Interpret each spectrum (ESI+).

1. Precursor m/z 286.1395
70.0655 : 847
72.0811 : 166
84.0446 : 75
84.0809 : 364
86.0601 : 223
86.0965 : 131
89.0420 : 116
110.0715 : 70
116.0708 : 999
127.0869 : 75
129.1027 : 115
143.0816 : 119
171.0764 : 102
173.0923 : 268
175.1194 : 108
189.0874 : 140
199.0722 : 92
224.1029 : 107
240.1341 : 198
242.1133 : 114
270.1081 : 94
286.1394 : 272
Ion C12H20N3O5+, likely [M+H]+ of C12H19N3O5; structure open. tR 0.3 min.
Peaks: 70.0655 C4H8N+; 72.0811 C4H10N+; 84.0446 C4H6NO+; 84.0809 C5H10N+; 86.0601 C4H8NO+; 86.0965 C5H12N+; 110.0715 C5H8N3+ loss of C7H12O5; 116.0708 C5H10NO2+ loss of C7H10N2O3; 127.0869 C6H11N2O+ loss of C6H9NO4; 129.1027 C6H13N2O+ loss of C6H7NO4; 143.0816 C6H11N2O2+ loss of C6H9NO3; 171.0764 C7H11N2O3+ loss of C5H9NO2; 173.0923 C7H13N2O3+ loss of C5H7NO2; 189.0874 C7H13N2O4+ loss of C5H7NO; 199.0722 C8H11N2O4+ loss of C4H9NO; 224.1029 C10H14N3O3+ loss of C2H6O2; 240.1341 C11H18N3O3+ loss of CH2O2; 242.1133 C10H16N3O4+ loss of C2H4O; 270.1081 C11H16N3O5+ loss of CH4; 286.1394 C12H20N3O5+ (precursor)
Structure candidates for C12H19N3O5 [M+H]+, most likely first: O=C(NCC(=O)N1CCCC1C(=O)O)C1CC(O)CN1 (in silico) 0.14; NCC(=O)N1CC(O)CC1C(=O)N1CCCC1C(=O)O 0.04; other 0.82

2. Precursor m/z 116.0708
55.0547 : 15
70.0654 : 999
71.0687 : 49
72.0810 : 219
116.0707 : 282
The ion is C5H10NO2+. Likely class: Carboxylic acids and derivatives. May be an in-source fragment. tR 0.3 min.
Peaks: 70.0654 C4H8N+ loss of CH2O2; 72.0810 C4H10N+ loss of CO2; 116.0707 C5H10NO2+ (precursor)

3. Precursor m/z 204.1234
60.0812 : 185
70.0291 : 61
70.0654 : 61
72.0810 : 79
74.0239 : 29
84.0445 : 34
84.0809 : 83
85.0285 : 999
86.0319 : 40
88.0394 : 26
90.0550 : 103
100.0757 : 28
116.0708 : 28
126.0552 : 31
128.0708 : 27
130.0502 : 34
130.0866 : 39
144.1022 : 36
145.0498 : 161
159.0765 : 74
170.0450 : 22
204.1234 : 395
The ion is C9H18NO4+. tR 0.3 min.
Peaks: 60.0812 C3H10N+ loss of C6H8O4; 70.0291 C3H4NO+ loss of C6H14O3; 70.0654 C4H8N+ loss of C5H10O4; 72.0810 C4H10N+ loss of C5H8O4; 84.0809 C5H10N+ loss of C4H8O4; 85.0285 C4H5O2+ loss of C5H13NO2; 90.0550 C3H8NO2+ loss of C6H10O2; 145.0498 C6H9O4+ loss of C3H9N; 204.1234 C9H18NO4+ (precursor)

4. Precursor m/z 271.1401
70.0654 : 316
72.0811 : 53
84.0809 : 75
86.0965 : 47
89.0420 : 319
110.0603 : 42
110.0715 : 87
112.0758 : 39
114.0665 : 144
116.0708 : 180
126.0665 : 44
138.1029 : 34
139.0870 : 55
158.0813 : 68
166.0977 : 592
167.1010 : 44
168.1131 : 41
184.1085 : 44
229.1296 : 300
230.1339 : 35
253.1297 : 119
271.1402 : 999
Ion C11H19N4O4+, likely [M+H]+ of C11H18N4O4; structure open. Likely class: Carboxylic acids and derivatives. tR 0.3 min.
Peaks: 70.0654 C4H8N+; 72.0811 C4H10N+ loss of C7H9N3O4; 84.0809 C5H10N+ loss of C6H9N3O4; 86.0965 C5H12N+ loss of C6H7N3O4; 110.0603 C6H8NO+ loss of C5H11N3O3; 110.0715 C5H8N3+ loss of C6H11NO4; 112.0758 C6H10NO+ loss of C5H9N3O3; 114.0665 C4H8N3O+ loss of C7H11NO3; 116.0708 C5H10NO2+ loss of C6H9N3O2; 126.0665 C5H8N3O+ loss of C6H11NO3; 138.1029 C7H12N3+ loss of C4H7NO4; 139.0870 C7H11N2O+ loss of C4H8N2O3; 158.0813 C7H12NO3+ loss of C4H7N3O; 166.0977 C8H12N3O+ loss of C3H7NO3; 168.1131 C8H14N3O+ loss of C3H5NO3; 184.1085 C8H14N3O2+ loss of C3H5NO2; 229.1296 C9H17N4O3+ loss of C2H2O; 253.1297 C11H17N4O3+ loss of H2O; 271.1402 C11H19N4O4+ (precursor)
Structure candidates for C11H18N4O4 [M+H]+, most likely first: CC(=O)NC(CCCN=C1NC(=O)C(C)N1)C(=O)O (in silico) 0.20; other 0.80

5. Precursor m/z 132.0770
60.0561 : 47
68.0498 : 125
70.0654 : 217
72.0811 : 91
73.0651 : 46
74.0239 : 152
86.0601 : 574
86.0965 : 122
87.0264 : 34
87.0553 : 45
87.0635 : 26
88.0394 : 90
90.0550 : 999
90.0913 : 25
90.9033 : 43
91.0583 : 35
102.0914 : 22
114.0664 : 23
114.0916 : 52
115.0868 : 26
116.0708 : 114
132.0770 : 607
C4H9N3O2, [M+H]+: Creatine or an isomer (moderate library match). C(=N)(N)N(C)CC(=O)O. (Organic acids and derivatives > Carboxylic acids and derivatives). tR 0.3 min.
Peaks: 87.0553 C3H7N2O+ loss of CH3NO; 90.0550 C3H8NO2+ loss of CH2N2; 114.0664 C4H8N3O+ loss of H2O; 132.0770 C4H10N3O2+ (precursor)

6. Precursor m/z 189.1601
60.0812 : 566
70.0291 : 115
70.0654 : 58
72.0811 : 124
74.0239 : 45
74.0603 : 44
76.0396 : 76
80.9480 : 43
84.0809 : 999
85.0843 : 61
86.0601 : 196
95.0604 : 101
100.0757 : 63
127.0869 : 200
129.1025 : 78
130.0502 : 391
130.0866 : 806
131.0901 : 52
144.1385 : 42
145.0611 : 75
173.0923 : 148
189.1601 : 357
Level 3: C9H20N2O2 | [M+H]+ | Nepsilon,nepsilon,nepsilon-trimethyllysine or isomer | C[N+](C)(C)CCCCC(N)C(=O)[O-]. Compound class: Organic acids and derivatives > Carboxylic acids and derivatives. tR 0.2 min.
Peaks: 60.0812 C3H10N+ loss of C6H11NO2; 84.0809 C5H10N+ loss of C4H11NO2; 130.0866 C6H12NO2+ loss of C3H9N; 144.1385 C8H18NO+ loss of CH3NO; 189.1601 C9H21N2O2+ (precursor)

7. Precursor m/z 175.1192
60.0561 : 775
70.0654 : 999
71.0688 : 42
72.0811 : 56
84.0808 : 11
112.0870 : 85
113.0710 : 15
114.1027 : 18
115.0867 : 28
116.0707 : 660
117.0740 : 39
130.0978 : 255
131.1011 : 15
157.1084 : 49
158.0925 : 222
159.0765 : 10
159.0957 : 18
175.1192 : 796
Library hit: Arginine; C6H14N4O2; [M+H]+; N=C(N)NCCCC(N)C(=O)O. Class: Organic acids and derivatives > Carboxylic acids and derivatives. tR 0.2 min.
Peaks: 70.0654 C4H8N+ loss of C2H7N3O2; 72.0811 C4H10N+ loss of C2H5N3O2; 112.0870 C5H10N3+ loss of CH5NO2; 113.0710 C5H9N2O+ loss of CH6N2O; 114.1027 C5H12N3+ loss of CH3NO2; 115.0867 C5H11N2O+ loss of CH4N2O; 116.0707 C5H10NO2+ from *CCCC(N)C(=O)O; 130.0978 C5H12N3O+ loss of CH3NO; 157.1084 C6H13N4O+ loss of H2O; 158.0925 C6H12N3O2+ loss of NH3; 175.1192 C6H15N4O2+ (precursor)

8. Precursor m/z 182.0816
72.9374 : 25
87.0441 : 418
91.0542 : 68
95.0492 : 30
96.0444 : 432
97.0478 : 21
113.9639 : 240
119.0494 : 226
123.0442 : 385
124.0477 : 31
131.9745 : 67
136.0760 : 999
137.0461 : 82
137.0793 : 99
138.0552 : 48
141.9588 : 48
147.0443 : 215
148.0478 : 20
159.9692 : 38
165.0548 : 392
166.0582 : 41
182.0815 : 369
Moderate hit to Tyrosine, NC(Cc1ccc(O)cc1)C(=O)O; C9H11NO3 as [M+H]+. The formula is firmer than the structure. (Organic acids and derivatives > Carboxylic acids and derivatives). tR 0.3 min.
Peaks: 91.0542 C7H7+ loss of C2H5NO3; 95.0492 C6H7O+ loss of C3H5NO2; 119.0494 C8H7O+ loss of CH5NO2; 123.0442 C7H7O2+ loss of C2H5NO; 136.0760 C8H10NO+ loss of CH2O2; 147.0443 C9H7O2+ loss of H2O + NH3; 165.0548 C9H9O3+ loss of NH3; 182.0815 C9H12NO3+ (precursor)

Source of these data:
Organism: Mus musculus
Mass spectrometer: Q Exactive
Material: feces
Treatment: mono-colonized with Fusobacterium mortiforum
Data set: Mono-Colonized GF Reporter Mice
